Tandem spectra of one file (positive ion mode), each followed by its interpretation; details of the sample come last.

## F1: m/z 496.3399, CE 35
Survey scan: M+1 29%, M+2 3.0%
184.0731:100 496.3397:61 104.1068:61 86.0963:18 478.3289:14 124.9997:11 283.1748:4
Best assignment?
Fragments are those of a lysophosphatidylcholine. Mass fits LPC 16:0, C24H50NO7P, as [M+H]+. Retention 151 s.

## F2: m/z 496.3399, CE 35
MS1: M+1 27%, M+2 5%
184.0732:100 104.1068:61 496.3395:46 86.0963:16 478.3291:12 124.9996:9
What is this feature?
lysophosphatidylcholine; LPC 16:0; C24H50NO7P; [M+H]+. Retention 146 s.

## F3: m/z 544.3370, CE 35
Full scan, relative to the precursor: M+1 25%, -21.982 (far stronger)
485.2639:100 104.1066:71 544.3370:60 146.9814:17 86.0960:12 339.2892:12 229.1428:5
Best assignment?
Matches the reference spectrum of LPC 18:1: C26H52NO7P, ion [M+Na]+. Retention 149 s.

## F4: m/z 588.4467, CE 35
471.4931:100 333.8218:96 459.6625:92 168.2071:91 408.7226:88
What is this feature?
Unknown. Retention 154 s.

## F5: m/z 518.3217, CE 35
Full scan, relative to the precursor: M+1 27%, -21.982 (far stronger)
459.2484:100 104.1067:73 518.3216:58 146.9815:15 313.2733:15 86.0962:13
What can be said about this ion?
Losses: C3H9N (trimethylamine) to 459.2484. Characteristic ions: 104.1067 choline. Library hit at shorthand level: LPC 16:0 | C24H50NO7P | [M+Na]+. Retention 148 s.

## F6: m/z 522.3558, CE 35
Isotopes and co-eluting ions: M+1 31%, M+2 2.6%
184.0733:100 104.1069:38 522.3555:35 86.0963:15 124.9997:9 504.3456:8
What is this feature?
Peaks explained: 504.3456 C26H51NO6P+, 184.0733 C5H15NO4P+, 124.9997 C2H6O4P+, 104.1069 C5H14NO+, 86.0963 C5H12N+. Level 3: LPC 18:1 | C26H52NO7P | [M+H]+. Retention 144 s.

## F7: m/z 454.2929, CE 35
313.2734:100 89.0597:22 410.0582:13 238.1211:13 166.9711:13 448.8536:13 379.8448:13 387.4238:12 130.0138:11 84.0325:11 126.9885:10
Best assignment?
Fragments are those of a lysophosphatidylethanolamine. Mass fits LPE 16:0, C21H44NO7P, as [M+H]+. The spectrum gives chain length, not branching or attachment site. Retention 150 s.

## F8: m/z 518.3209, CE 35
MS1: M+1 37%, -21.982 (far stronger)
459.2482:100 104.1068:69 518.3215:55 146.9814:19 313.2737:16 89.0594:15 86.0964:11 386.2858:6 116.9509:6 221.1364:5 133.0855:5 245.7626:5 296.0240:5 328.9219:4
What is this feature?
Neutral losses: C3H9N (trimethylamine) to 459.2482. Characteristic ions: 104.1068 choline. C24H50NO7P, seen as [M+Na]+: LPC 16:0. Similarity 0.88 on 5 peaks. Retention 151 s.

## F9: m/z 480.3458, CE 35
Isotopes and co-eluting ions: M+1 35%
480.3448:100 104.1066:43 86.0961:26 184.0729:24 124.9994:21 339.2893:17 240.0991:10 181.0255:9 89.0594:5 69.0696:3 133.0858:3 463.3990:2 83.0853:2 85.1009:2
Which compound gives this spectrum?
Likely formula C24H50NO6P ([M+H]+, ion C24H51NO6P+). Likely class: Glycerophospholipids. Retention 149 s.

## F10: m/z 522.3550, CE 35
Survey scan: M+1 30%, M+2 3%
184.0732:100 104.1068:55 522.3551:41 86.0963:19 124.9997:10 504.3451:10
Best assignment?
Fragment formulas: 184.0732 C5H15NO4P+, 104.1068 C5H14NO+. LPC 18:1, C26H52NO7P, [M+H]+; lysophosphatidylcholine by its class-specific fragments. Retention 150 s.

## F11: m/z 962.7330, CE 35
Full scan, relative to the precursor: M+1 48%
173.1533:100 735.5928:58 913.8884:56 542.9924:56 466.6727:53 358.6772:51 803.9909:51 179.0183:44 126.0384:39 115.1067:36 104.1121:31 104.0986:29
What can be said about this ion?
No annotation. Retention 150 s.

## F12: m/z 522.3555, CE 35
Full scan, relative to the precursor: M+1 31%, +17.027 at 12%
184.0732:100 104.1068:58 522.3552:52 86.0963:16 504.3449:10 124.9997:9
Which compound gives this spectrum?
Fragments: 184.0732 C5H15NO4P+, 104.1068 C5H14NO+, 86.0963 C5H12N+. [M+H]+ of LPC 18:1, C26H52NO7P (rule-based lipid annotation). Retention 153 s.

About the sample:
Sample origin: Homo sapiens
MS platform: Obitrap ID-X Tribrid
Time: 872 days post-mortem
Decomposition stage: Skeletonised
Material: tibial bone
Clinical group: deceased body donor
Method: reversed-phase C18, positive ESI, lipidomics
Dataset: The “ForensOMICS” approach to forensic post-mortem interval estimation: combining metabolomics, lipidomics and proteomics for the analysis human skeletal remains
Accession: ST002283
